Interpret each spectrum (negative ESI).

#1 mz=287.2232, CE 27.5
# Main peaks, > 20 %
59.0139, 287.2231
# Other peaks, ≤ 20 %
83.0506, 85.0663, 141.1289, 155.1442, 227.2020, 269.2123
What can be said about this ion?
Ion formula C16H31O4-; adduct and structure open. Class: Fatty Acyls.
Assigned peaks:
- 59.0139: C2H3O2-
- 227.2020: C14H27O2- loss of C2H4O2
- 287.2231: C16H31O4- precursor

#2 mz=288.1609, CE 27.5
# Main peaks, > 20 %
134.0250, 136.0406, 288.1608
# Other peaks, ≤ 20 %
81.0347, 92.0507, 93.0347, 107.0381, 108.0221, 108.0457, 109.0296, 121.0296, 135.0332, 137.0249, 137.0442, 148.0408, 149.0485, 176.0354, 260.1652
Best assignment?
Ion C17H22NO3-, likely [M-H]- of C17H23NO3; structure open.
Assigned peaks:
- 81.0347: C5H5O-
- 93.0347: C6H5O- loss of C11H17NO2
- 108.0457: C6H6NO- loss of C11H16O2
- 109.0296: C6H5O2- loss of C11H17NO
- 134.0250: C7H4NO2- loss of C10H18O
- 135.0332: C7H5NO2-•
- 136.0406: C7H6NO2- loss of C10H16O
- 137.0249: C7H5O3- loss of C10H17N
- 176.0354: C9H6NO3- loss of C8H16
- 288.1608: C17H22NO3- precursor

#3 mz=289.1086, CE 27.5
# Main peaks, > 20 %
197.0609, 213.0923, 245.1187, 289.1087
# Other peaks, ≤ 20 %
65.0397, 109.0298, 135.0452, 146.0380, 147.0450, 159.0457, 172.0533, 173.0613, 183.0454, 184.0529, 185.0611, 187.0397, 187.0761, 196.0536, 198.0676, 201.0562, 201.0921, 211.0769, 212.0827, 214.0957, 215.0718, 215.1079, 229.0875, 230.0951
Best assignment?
Ion C16H17O5-, likely [M-H]- of C16H18O5; structure open.
Assigned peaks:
- 159.0457: C10H7O2- loss of C6H10O3
- 187.0761: C12H11O2- loss of C4H6O3
- 197.0609: C13H9O2- loss of C3H8O3
- 201.0562: C12H9O3- loss of C4H8O2
- 201.0921: C13H13O2- loss of C3H4O3
- 211.0769: C14H11O2- loss of C2H6O3
- 213.0923: C14H13O2- loss of C2H4O3
- 229.0875: C14H13O3- loss of C2H4O2
- 245.1187: C15H17O3- loss of CO2
- 289.1087: C16H17O5- precursor

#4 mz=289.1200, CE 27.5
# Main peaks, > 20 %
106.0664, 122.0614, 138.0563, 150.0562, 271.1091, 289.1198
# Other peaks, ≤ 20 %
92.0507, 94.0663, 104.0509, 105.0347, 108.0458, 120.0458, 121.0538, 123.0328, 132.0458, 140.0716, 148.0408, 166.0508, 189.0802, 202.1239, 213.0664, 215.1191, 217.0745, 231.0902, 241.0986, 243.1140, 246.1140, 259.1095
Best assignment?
Ion formula C15H17N2O4-; adduct and structure open.
Assigned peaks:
- 92.0507: C6H6N- loss of C9H11NO4
- 94.0663: C6H8N- loss of C9H9NO4
- 104.0509: C7H6N- loss of C8H11NO4
- 105.0347: C7H5O- loss of C8H12N2O3
- 106.0664: C7H8N- loss of C8H9NO4
- 108.0458: C6H6NO- loss of C9H11NO3
- 120.0458: C7H6NO- loss of C8H11NO3
- 122.0614: C7H8NO- loss of C8H9NO3
- 123.0328: C6H5NO2-•
- 132.0458: C8H6NO- loss of C7H11NO3
- 138.0563: C7H8NO2- loss of C8H9NO2
- 140.0716: C7H10NO2- loss of C8H7NO2
- 148.0408: C8H6NO2- loss of C7H11NO2
- 150.0562: C8H8NO2- loss of C7H9NO2
- 166.0508: C8H8NO3- loss of C7H9NO
- 202.1239: C13H16NO- loss of C2HNO3
- 213.0664: C12H9N2O2- loss of C3H8O2
- 215.1191: C13H15N2O- loss of C2H2O3
- 217.0745: C12H11NO3-•
- 241.0986: C14H13N2O2- loss of CH4O2
- 243.1140: C14H15N2O2- loss of CH2O2
- 246.1140: C14H16NO3- loss of HNCO
- 259.1095: C14H15N2O3- loss of CH2O
- 271.1091: C15H15N2O3- loss of H2O
- 289.1198: C15H17N2O4- precursor

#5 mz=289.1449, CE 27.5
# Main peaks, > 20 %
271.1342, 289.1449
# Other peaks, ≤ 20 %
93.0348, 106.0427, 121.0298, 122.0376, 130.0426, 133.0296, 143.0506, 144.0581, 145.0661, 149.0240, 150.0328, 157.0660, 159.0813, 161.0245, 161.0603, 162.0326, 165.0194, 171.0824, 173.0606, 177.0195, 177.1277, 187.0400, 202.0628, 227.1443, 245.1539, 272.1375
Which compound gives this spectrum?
Ion C17H21O4-, likely [M-H]- of C17H22O4; structure open. Class: Prenol lipids.
Assigned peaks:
- 121.0298: C7H5O2- loss of C10H16O2
- 122.0376: C7H6O2-•
- 130.0426: C9H6O-•
- 143.0506: C10H7O- loss of C7H14O3
- 145.0661: C10H9O- loss of C7H12O3
- 157.0660: C11H9O- loss of C6H12O3
- 159.0813: C11H11O- loss of C6H10O3
- 161.0245: C9H5O3- loss of C8H16O
- 165.0194: C8H5O4- loss of C9H16
- 187.0400: C11H7O3- loss of C6H14O
- 227.1443: C16H19O- loss of CH2O3
- 271.1342: C17H19O3- loss of H2O
- 289.1449: C17H21O4- precursor

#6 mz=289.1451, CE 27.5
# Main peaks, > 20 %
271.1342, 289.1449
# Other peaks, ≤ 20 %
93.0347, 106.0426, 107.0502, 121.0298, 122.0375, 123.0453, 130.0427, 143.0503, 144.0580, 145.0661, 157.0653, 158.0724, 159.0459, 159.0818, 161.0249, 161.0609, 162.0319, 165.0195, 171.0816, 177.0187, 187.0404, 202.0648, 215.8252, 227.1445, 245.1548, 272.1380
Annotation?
Ion C17H21O4-, likely [M-H]- of C17H22O4; structure open. Class: Prenol lipids.
Assigned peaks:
- 121.0298: C7H5O2- loss of C10H16O2
- 130.0427: C9H6O-•
- 143.0503: C10H7O- loss of C7H14O3
- 145.0661: C10H9O- loss of C7H12O3
- 157.0653: C11H9O- loss of C6H12O3
- 159.0818: C11H11O- loss of C6H10O3
- 161.0249: C9H5O3- loss of C8H16O
- 165.0195: C8H5O4- loss of C9H16
- 187.0404: C11H7O3- loss of C6H14O
- 227.1445: C16H19O- loss of CH2O3
- 245.1548: C16H21O2- loss of CO2
- 271.1342: C17H19O3- loss of H2O
- 289.1449: C17H21O4- precursor

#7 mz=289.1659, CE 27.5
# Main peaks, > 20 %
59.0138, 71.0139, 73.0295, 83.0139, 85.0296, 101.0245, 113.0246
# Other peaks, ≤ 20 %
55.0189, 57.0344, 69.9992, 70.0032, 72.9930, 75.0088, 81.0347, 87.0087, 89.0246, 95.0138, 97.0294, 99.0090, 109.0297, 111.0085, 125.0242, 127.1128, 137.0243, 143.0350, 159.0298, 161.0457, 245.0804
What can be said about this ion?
Ion C14H25O6-, likely [M-H]- of C14H26O6; structure open.
Assigned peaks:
- 55.0189: C3H3O-
- 57.0344: C3H5O-
- 59.0138: C2H3O2-
- 71.0139: C3H3O2-
- 72.9930: C2HO3-
- 73.0295: C3H5O2-
- 83.0139: C4H3O2-
- 85.0296: C4H5O2-
- 87.0087: C3H3O3-
- 89.0246: C3H5O3-
- 95.0138: C5H3O2- loss of C9H22O4
- 99.0090: C4H3O3- loss of C10H22O3
- 101.0245: C4H5O3- loss of C10H20O3
- 113.0246: C5H5O3- loss of C9H20O3
- 127.1128: C8H15O- loss of C6H10O5
- 159.0298: C6H7O5- loss of C8H18O
- 161.0457: C6H9O5- loss of C8H16O

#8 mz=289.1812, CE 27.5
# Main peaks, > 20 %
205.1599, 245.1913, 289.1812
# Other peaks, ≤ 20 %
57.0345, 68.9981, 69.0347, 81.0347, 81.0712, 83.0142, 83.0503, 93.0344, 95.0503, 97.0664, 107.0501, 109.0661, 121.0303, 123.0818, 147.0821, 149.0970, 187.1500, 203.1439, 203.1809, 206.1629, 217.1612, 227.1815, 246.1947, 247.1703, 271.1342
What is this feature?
Ion formula C18H25O3-; adduct and structure open.
Assigned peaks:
- 81.0347: C5H5O-
- 83.0503: C5H7O-
- 109.0661: C7H9O- loss of C11H16O2
- 123.0818: C8H11O- loss of C10H14O2
- 203.1809: C15H23- loss of C3H2O3
- 205.1599: C14H21O- loss of C4H4O2
- 245.1913: C17H25O- loss of CO2
- 247.1703: C16H23O2- loss of C2H2O
- 289.1812: C18H25O3- precursor

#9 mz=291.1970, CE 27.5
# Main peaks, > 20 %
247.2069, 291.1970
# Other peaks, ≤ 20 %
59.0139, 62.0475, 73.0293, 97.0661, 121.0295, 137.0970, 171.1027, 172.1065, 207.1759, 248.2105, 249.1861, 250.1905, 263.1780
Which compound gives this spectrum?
Ion C18H27O3-, likely [M-H]- of C18H28O3; structure open.
Assigned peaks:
- 97.0661: C6H9O- loss of C12H18O2
- 171.1027: C9H15O3- loss of C9H12
- 247.2069: C17H27O- loss of CO2
- 249.1861: C16H25O2- loss of C2H2O
- 291.1970: C18H27O3- precursor

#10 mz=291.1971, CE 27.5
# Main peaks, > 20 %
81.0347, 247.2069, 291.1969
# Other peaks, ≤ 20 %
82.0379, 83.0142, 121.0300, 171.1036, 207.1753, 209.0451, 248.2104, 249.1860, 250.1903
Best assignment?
Ion C18H27O3-, likely [M-H]- of C18H28O3; structure open.
Assigned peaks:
- 81.0347: C5H5O-
- 207.1753: C14H23O- loss of C4H4O2
- 247.2069: C17H27O- loss of CO2
- 249.1860: C16H25O2- loss of C2H2O
- 291.1969: C18H27O3- precursor

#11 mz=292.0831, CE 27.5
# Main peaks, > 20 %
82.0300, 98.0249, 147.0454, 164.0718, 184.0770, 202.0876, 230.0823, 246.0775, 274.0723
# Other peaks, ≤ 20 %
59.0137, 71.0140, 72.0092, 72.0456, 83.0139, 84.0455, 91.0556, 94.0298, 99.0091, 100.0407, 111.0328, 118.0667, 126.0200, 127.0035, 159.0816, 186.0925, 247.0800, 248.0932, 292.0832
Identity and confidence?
Ion formula C14H14NO6-; adduct and structure open. Class: Carboxylic acids and derivatives.
Assigned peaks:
- 72.0092: C2H2NO2-
- 72.0456: C3H6NO-
- 82.0300: C4H4NO-
- 83.0139: C4H3O2-
- 84.0455: C4H6NO-
- 91.0556: C7H7-
- 94.0298: C5H4NO- loss of C9H10O5
- 98.0249: C4H4NO2- loss of C10H10O4
- 99.0091: C4H3O3- loss of C10H11NO3
- 100.0407: C4H6NO2- loss of C10H8O4
- 111.0328: C5H5NO2-•
- 118.0667: C8H8N- loss of C6H6O6
- 126.0200: C5H4NO3- loss of C9H10O3
- 127.0035: C5H3O4- loss of C9H11NO2
- 147.0454: C9H7O2- loss of C5H7NO4
- 159.0816: C11H11O- loss of C3H3NO5
- 164.0718: C9H10NO2- loss of C5H4O4
- 184.0770: C12H10NO- loss of C2H4O5
- 186.0925: C12H12NO- loss of C2H2O5
- 202.0876: C12H12NO2- loss of C2H2O4
- 230.0823: C13H12NO3- loss of CH2O3
- 246.0775: C13H12NO4- loss of CH2O2
- 248.0932: C13H14NO4- loss of CO2
- 274.0723: C14H12NO5- loss of H2O
- 292.0832: C14H14NO6- precursor

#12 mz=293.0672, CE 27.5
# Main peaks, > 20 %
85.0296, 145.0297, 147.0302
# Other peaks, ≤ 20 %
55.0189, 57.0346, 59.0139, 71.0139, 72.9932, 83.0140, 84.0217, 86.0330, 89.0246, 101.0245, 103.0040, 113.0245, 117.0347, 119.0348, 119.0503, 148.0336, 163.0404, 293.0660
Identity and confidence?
Ion formula C14H13O7-; adduct and structure open. Class: Cinnamic acids and derivatives.
Assigned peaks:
- 57.0346: C3H5O-
- 59.0139: C2H3O2-
- 71.0139: C3H3O2-
- 72.9932: C2HO3-
- 85.0296: C4H5O2-
- 89.0246: C3H5O3-
- 117.0347: C8H5O- loss of C6H8O6
- 145.0297: C9H5O2- loss of C5H8O5
- 147.0302: C5H7O5- loss of C9H6O2
- 293.0660: C14H13O7- precursor

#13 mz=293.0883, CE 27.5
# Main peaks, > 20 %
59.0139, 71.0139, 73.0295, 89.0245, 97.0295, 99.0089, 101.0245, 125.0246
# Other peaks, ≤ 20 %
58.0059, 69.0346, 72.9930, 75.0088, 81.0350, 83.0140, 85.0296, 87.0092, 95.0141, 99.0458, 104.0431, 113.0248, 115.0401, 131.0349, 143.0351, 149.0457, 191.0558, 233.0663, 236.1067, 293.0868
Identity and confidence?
Ion formula C11H17O9-; adduct and structure open. Class: Organooxygen compounds.
Assigned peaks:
- 59.0139: C2H3O2-
- 69.0346: C4H5O-
- 71.0139: C3H3O2-
- 72.9930: C2HO3-
- 73.0295: C3H5O2-
- 81.0350: C5H5O-
- 83.0140: C4H3O2-
- 85.0296: C4H5O2-
- 89.0245: C3H5O3-
- 95.0141: C5H3O2- loss of C6H14O7
- 97.0295: C5H5O2- loss of C6H12O7
- 99.0089: C4H3O3- loss of C7H14O6
- 101.0245: C4H5O3- loss of C7H12O6
- 113.0248: C5H5O3- loss of C6H12O6
- 115.0401: C5H7O3- loss of C6H10O6
- 125.0246: C6H5O3- loss of C5H12O6
- 131.0349: C5H7O4- loss of C6H10O5
- 143.0351: C6H7O4- loss of C5H10O5
- 149.0457: C5H9O5- loss of C6H8O4
- 191.0558: C7H11O6- loss of C4H6O3
- 233.0663: C9H13O7- loss of C2H4O2
- 293.0868: C11H17O9- precursor

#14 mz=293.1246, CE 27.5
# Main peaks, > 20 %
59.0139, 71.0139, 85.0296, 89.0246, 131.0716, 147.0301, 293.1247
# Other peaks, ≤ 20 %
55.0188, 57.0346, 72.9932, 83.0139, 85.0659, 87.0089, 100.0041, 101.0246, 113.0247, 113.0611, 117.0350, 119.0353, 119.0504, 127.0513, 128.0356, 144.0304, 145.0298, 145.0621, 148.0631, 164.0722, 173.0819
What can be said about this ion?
Ion formula C12H21O8-; adduct and structure open.
Assigned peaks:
- 57.0346: C3H5O-
- 59.0139: C2H3O2-
- 71.0139: C3H3O2-
- 72.9932: C2HO3-
- 83.0139: C4H3O2-
- 85.0296: C4H5O2-
- 85.0659: C5H9O-
- 89.0246: C3H5O3-
- 101.0246: C4H5O3- loss of C8H16O5
- 113.0247: C5H5O3- loss of C7H16O5
- 113.0611: C6H9O2- loss of C6H12O6
- 117.0350: C8H5O- loss of C4H16O7
- 119.0353: C4H7O4- loss of C8H14O4
- 131.0716: C6H11O3- loss of C6H10O5
- 145.0298: C9H5O2- loss of C3H16O6
- 147.0301: C5H7O5- loss of C7H14O3
- 293.1247: C12H21O8- precursor

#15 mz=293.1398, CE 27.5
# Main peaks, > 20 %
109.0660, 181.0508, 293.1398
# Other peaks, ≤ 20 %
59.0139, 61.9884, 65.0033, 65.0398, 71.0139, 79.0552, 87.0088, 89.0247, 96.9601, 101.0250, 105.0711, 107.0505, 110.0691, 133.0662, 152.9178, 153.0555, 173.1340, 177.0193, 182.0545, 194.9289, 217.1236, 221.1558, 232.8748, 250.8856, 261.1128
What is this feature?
Ion C16H21O5-, likely [M-H]- of C16H22O5; structure open.
Assigned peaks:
- 65.0033: C4HO-
- 105.0711: C8H9- loss of C8H12O5
- 107.0505: C7H7O- loss of C9H14O4
- 109.0660: C7H9O- loss of C9H12O4
- 133.0662: C9H9O- loss of C7H12O4
- 173.1340: C13H17- loss of C3H4O5
- 181.0508: C9H9O4- loss of C7H12O
- 217.1236: C14H17O2- loss of C2H4O3
- 261.1128: C15H17O4- loss of CH4O
- 293.1398: C16H21O5- precursor

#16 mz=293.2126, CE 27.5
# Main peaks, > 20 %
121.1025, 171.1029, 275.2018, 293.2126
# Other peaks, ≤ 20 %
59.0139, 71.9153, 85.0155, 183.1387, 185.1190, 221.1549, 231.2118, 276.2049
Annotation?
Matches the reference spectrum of FA 18:3;O: C18H30O3, ion [M-H]-.
Assigned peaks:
- 59.0139: C2H3O2-
- 121.1025: C9H13- loss of C9H16O3
- 171.1029: C9H15O3- loss of C9H14
- 185.1190: C10H17O3- loss of C8H12
- 231.2118: C17H27- loss of CH2O3
- 275.2018: C18H27O2- loss of H2O
- 293.2126: C18H29O3- precursor

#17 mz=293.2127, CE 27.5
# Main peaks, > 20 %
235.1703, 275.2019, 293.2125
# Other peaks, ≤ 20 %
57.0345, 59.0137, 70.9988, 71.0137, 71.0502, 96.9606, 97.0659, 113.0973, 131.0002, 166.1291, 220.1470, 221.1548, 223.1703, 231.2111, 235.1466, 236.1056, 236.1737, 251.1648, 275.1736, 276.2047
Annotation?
Ion formula C18H29O3-; adduct and structure open. Class: Fatty Acyls.
Assigned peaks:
- 57.0345: C3H5O-
- 59.0137: C2H3O2-
- 71.0502: C4H7O-
- 113.0973: C7H13O- loss of C11H16O2
- 220.1470: C14H20O2-•
- 221.1548: C14H21O2- loss of C4H8O
- 223.1703: C14H23O2- loss of C4H6O
- 235.1703: C15H23O2- loss of C3H6O
- 275.2019: C18H27O2- loss of H2O
- 293.2125: C18H29O3- precursor

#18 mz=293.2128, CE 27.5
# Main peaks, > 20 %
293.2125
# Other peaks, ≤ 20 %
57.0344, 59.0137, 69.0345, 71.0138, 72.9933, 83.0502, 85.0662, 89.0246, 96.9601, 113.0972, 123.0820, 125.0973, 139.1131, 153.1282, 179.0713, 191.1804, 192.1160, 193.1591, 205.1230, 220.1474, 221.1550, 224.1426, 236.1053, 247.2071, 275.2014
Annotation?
Ion formula C18H29O3-; adduct and structure open.
Assigned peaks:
- 57.0344: C3H5O-
- 59.0137: C2H3O2-
- 69.0345: C4H5O-
- 71.0138: C3H3O2-
- 72.9933: C2HO3-
- 83.0502: C5H7O-
- 85.0662: C5H9O-
- 89.0246: C3H5O3-
- 113.0972: C7H13O- loss of C11H16O2
- 123.0820: C8H11O- loss of C10H18O2
- 125.0973: C8H13O- loss of C10H16O2
- 139.1131: C9H15O- loss of C9H14O2
- 153.1282: C10H17O- loss of C8H12O2
- 179.0713: C10H11O3- loss of C8H18
- 191.1804: C14H23- loss of C4H6O3
- 192.1160: C12H16O2-•
- 193.1591: C13H21O- loss of C5H8O2
- 205.1230: C13H17O2- loss of C5H12O
- 220.1474: C14H20O2-•
- 221.1550: C14H21O2- loss of C4H8O
- 224.1426: C13H20O3-•
- 247.2071: C17H27O- loss of CH2O2
- 275.2014: C18H27O2- loss of H2O
- 293.2125: C18H29O3- precursor

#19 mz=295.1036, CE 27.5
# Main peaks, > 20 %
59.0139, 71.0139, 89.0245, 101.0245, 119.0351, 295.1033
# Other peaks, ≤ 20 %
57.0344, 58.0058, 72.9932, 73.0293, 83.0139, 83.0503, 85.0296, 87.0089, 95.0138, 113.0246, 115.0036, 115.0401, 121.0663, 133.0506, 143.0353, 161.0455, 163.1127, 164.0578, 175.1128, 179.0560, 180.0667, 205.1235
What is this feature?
Ion C11H19O9-, likely [M-H]- of C11H20O9; structure open.
Assigned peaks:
- 59.0139: C2H3O2-
- 71.0139: C3H3O2-
- 72.9932: C2HO3-
- 83.0503: C5H7O-
- 85.0296: C4H5O2-
- 89.0245: C3H5O3-
- 101.0245: C4H5O3- loss of C7H14O6
- 113.0246: C5H5O3- loss of C6H14O6
- 119.0351: C4H7O4- loss of C7H12O5
- 133.0506: C5H9O4- loss of C6H10O5
- 161.0455: C6H9O5- loss of C5H10O4
- 295.1033: C11H19O9- precursor

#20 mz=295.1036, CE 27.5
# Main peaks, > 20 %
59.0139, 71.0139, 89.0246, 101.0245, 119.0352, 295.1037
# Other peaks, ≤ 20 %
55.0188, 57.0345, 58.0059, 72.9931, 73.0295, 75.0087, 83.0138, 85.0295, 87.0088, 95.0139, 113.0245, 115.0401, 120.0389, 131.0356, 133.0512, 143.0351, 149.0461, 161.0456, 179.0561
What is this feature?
Level 3: related to the [M-H]- ion of Trehalose, OCC1OC(OC2OC(CO)C(O)C(O)C2O)C(O)C(O)C1O, with -CH2O2 (-46.0055 Da). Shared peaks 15, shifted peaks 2. That gives C11H20O9 ([M-H]-).
Assigned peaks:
- 55.0188: C3H3O-
- 57.0345: C3H5O-
- 59.0139: C2H3O2-
- 71.0139: C3H3O2-
- 72.9931: C2HO3-
- 73.0295: C3H5O2-
- 83.0138: C4H3O2-
- 85.0295: C4H5O2-
- 87.0088: C3H3O3-
- 89.0246: C3H5O3-
- 95.0139: C5H3O2-
- 101.0245: C4H5O3- loss of C7H14O6
- 113.0245: C5H5O3- loss of C6H14O6
- 115.0401: C5H7O3- loss of C6H12O6
- 119.0352: C4H7O4- loss of C7H12O5
- 131.0356: C5H7O4- loss of C6H12O5
- 133.0512: C5H9O4- loss of C6H10O5
- 143.0351: C6H7O4- loss of C5H12O5
- 149.0461: C5H9O5- loss of C6H10O4
- 161.0456: C6H9O5- loss of C5H10O4
- 179.0561: C6H11O6- loss of C5H8O3
- 295.1037: C11H19O9- precursor

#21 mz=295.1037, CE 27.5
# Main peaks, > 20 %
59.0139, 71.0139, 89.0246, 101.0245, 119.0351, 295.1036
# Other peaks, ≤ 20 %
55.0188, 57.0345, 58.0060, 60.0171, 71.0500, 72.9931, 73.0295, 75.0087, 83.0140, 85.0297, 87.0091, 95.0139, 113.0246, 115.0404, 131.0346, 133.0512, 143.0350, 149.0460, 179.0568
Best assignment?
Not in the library, but it fragments like Trehalose (OCC1OC(OC2OC(CO)C(O)C(O)C2O)C(O)C(O)C1O) offset by -46.0055 = -CH2O2. (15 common, 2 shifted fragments) Formula C11H20O9, [M-H]-.
Assigned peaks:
- 55.0188: C3H3O-
- 57.0345: C3H5O-
- 59.0139: C2H3O2-
- 71.0139: C3H3O2-
- 72.9931: C2HO3-
- 73.0295: C3H5O2-
- 83.0140: C4H3O2-
- 85.0297: C4H5O2-
- 87.0091: C3H3O3-
- 89.0246: C3H5O3-
- 95.0139: C5H3O2-
- 101.0245: C4H5O3- loss of C7H14O6
- 113.0246: C5H5O3- loss of C6H14O6
- 115.0404: C5H7O3- loss of C6H12O6
- 119.0351: C4H7O4- loss of C7H12O5
- 131.0346: C5H7O4- loss of C6H12O5
- 133.0512: C5H9O4- loss of C6H10O5
- 143.0350: C6H7O4- loss of C5H12O5
- 149.0460: C5H9O5- loss of C6H10O4
- 179.0568: C6H11O6- loss of C5H8O3
- 295.1036: C11H19O9- precursor

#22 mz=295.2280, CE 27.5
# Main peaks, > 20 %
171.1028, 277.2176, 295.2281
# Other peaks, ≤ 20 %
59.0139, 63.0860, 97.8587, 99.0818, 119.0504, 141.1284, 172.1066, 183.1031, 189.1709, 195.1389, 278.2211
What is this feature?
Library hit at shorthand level: FA 18:2;O | C18H32O3 | [M-H]-. Compound class: fatty acid.
Assigned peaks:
- 59.0139: C2H3O2-
- 99.0818: C6H11O- loss of C12H20O2
- 171.1028: C9H15O3- loss of C9H16
- 277.2176: C18H29O2- loss of H2O
- 295.2281: C18H31O3- precursor

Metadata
Organism listed for the study: Rhynchosia volubilis
Acquired on: Q Exactive
Study: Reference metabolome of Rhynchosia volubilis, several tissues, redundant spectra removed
